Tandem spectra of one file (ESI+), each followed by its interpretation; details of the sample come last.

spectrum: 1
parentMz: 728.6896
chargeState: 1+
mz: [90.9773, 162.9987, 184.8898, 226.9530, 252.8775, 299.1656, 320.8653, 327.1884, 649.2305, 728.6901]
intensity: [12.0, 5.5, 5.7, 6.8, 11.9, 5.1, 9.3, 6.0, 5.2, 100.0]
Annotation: No confident match or formula. Observed at 419 s.

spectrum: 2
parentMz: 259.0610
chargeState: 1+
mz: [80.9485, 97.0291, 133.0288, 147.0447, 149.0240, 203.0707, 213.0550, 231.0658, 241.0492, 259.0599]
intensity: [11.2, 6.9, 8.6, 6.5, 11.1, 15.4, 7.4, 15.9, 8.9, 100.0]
annotation: [null, "C5H5O2+", "C8H5O2+", "C9H7O2+", "C8H5O3+", "C12H11O3+", "C13H9O3+", "C13H11O4+", "C14H9O4+", "C14H11O5+ (precursor)"]
Annotation: Ion formula C14H11O5+; adduct and structure open. Confidence 0.97. Observed at 497 s.

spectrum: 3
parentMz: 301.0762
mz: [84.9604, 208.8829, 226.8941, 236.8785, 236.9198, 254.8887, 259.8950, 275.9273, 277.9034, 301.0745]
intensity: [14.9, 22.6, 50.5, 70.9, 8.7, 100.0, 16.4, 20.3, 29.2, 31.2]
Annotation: Unknown. Observed at 473 s.

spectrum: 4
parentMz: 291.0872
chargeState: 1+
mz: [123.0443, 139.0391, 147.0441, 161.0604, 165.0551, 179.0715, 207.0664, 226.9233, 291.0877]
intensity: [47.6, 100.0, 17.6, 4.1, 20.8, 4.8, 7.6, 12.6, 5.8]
annotation: ["C7H7O2+", "C7H7O3+", "C9H7O2+", "C10H9O2+", "C9H9O3+", "C10H11O3+", "C11H11O4+", null, "C15H15O6+ (precursor)"]
Annotation: Level 2: epicatechin | C15H14O6 | [M+H]+ | Oc1cc(O)c2c(c1)OC(c1ccc(O)c(O)c1)C(O)C2 Alternative with the same formula: 3`,4,4`,5,7-Pentahydroxyflavan (Oc1cc(O)c2c(c1)OC(c1ccc(O)c(O)c1)CC2O). Compound class: Flavonoids. Observed at 481 s.

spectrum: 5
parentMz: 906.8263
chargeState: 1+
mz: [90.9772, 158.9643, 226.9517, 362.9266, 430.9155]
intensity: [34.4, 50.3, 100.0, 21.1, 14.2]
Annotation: Unassigned. Observed at 458 s.

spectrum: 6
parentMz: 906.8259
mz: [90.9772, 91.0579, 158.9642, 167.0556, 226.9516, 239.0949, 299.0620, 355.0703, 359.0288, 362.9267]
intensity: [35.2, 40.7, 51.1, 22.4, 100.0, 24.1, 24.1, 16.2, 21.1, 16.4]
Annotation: No confident match or formula. Observed at 429 s.

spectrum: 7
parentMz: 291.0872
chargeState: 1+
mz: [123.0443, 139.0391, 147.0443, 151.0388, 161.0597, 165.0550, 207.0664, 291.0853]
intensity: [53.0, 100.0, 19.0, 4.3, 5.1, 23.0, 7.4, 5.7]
annotation: ["C7H7O2+", "C7H7O3+", "C9H7O2+", "C8H7O3+", "C10H9O2+", "C9H9O3+", "C11H11O4+", "C15H15O6+ (precursor)"]
Annotation: epicatechin, C15H14O6, [M+H]+, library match (level 2). SMILES Oc1cc(O)c2c(c1)OC(c1ccc(O)c(O)c1)C(O)C2 Could also be 3`,4,4`,5,7-Pentahydroxyflavan (Oc1cc(O)c2c(c1)OC(c1ccc(O)c(O)c1)CC2O). Class: Flavonoids. Observed at 510 s.

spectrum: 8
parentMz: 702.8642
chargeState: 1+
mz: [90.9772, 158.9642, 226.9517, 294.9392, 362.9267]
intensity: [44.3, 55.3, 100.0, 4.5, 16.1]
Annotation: Unknown. Observed at 463 s.

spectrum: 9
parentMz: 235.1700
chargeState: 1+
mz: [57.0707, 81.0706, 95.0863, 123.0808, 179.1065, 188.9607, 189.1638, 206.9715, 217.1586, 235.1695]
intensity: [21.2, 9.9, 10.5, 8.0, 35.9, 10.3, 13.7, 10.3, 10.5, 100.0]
annotation: ["C4H9+", "C6H9+", "C7H11+", "C8H11O+", "C11H15O2+", null, "C14H21+", null, "C15H21O+", "C15H23O2+ (precursor)"]
Annotation: Ion formula C15H23O2+; adduct and structure open. Confidence 0.99. Observed at 506 s.
Structure candidates for C15H22O2 [M+H]+, most likely first: 0.05 3,5-Di-tert-butylsalicylaldehyde, CC(C)(C)c1cc(C=O)c(O)c(C(C)(C)C)c1; 0.05 3,5-Ditert-butyl-4-hydroxybenzaldehyde, CC(C)(C)c1cc(C=O)cc(C(C)(C)C)c1O; 0.90 not listed

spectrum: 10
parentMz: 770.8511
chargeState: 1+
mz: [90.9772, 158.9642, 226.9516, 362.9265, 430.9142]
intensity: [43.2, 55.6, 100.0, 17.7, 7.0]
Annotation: No annotation. Observed at 441 s.

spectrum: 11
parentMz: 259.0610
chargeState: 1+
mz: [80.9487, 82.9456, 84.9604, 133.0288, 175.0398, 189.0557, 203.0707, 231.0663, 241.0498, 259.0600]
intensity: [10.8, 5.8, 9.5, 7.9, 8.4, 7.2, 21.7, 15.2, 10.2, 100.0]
annotation: [null, null, null, "C8H5O2+", "C10H7O3+", "C11H9O3+", "C12H11O3+", "C13H11O4+", "C14H9O4+", "C14H11O5+ (precursor)"]
Annotation: Ion formula C14H11O5+; adduct and structure open. Confidence 0.97. Observed at 515 s.

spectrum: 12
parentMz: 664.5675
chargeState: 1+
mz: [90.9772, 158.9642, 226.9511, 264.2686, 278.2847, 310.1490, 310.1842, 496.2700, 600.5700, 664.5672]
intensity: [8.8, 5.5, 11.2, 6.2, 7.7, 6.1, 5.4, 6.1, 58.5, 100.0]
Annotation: No confident match or formula. Observed at 443 s.

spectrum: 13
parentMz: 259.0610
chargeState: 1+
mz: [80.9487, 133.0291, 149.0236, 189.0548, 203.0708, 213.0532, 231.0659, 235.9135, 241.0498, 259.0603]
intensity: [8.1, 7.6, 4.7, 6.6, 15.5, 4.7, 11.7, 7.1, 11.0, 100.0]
annotation: [null, "C8H5O2+", "C8H5O3+", "C11H9O3+", "C12H11O3+", null, "C13H11O4+", null, "C14H9O4+", "C14H11O5+ (precursor)"]
Annotation: Ion formula C14H11O5+; adduct and structure open. Confidence 0.97. Observed at 488 s.

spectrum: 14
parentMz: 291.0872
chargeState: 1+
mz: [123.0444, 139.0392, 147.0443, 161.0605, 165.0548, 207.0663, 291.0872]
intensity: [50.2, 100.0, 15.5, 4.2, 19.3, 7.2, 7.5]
annotation: ["C7H7O2+", "C7H7O3+", "C9H7O2+", "C10H9O2+", "C9H9O3+", "C11H11O4+", "C15H15O6+ (precursor)"]
Annotation: [M+H]+, C15H14O6, Oc1cc(O)c2c(c1)OC(c1ccc(O)c(O)c1)C(O)C2, epicatechin [level 2] Alternative with the same formula: 3`,4,4`,5,7-Pentahydroxyflavan (Oc1cc(O)c2c(c1)OC(c1ccc(O)c(O)c1)CC2O). Class: Phenylpropanoids and polyketides > Flavonoids. Observed at 500 s.

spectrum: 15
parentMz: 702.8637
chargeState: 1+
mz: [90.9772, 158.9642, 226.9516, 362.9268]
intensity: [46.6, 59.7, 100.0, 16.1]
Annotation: No confident match or formula. Observed at 383 s.

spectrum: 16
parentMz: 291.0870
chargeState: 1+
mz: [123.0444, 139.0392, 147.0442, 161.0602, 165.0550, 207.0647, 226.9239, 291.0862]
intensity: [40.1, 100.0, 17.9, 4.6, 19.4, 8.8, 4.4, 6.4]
annotation: ["C7H7O2+", "C7H7O3+", "C9H7O2+", "C10H9O2+", "C9H9O3+", "C11H11O4+", null, "C15H15O6+ (precursor)"]
Annotation: [M+H]+, C15H14O6, Oc1cc(O)c2c(c1)OC(c1ccc(O)c(O)c1)C(O)C2, epicatechin [level 2] Ambiguous: 3`,4,4`,5,7-Pentahydroxyflavan (Oc1cc(O)c2c(c1)OC(c1ccc(O)c(O)c1)CC2O) fits too. (Flavonoids). Observed at 491 s.

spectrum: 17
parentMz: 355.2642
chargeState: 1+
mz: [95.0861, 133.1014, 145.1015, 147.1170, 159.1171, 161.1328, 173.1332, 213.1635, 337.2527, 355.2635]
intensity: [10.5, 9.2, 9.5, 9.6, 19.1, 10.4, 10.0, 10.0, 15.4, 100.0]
annotation: ["C7H11+", "C10H13+", "C11H13+", "C11H15+", "C12H15+", "C12H17+", "C13H17+", "C16H21+", "C24H33O+", "C24H35O2+ (precursor)"]
Annotation: Ion formula C24H35O2+; adduct and structure open. Likely class: Steroids and steroid derivatives. Confidence 0.99. Observed at 500 s.

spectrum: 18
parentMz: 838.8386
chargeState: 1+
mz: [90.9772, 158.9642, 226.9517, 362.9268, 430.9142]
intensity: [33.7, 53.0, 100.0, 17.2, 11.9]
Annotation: No annotation. Observed at 416 s.

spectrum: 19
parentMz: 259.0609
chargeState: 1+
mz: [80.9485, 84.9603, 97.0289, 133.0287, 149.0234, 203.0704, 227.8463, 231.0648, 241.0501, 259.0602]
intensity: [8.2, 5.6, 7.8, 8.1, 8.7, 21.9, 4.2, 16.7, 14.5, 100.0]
annotation: [null, null, "C5H5O2+", "C8H5O2+", "C8H5O3+", "C12H11O3+", null, "C13H11O4+", "C14H9O4+", "C14H11O5+ (precursor)"]
Annotation: Ion formula C14H11O5+; adduct and structure open. Confidence 0.97. Observed at 505 s.

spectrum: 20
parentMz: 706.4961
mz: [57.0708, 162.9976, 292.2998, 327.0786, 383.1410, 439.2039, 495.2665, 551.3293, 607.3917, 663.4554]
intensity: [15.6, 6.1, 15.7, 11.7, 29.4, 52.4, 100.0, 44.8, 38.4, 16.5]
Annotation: No confident match or formula. Observed at 390 s.

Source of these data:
Instrument: Q Exactive
Sample: run type: blank
Project: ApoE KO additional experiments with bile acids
Tags: Fecal, Mice, Bile acids
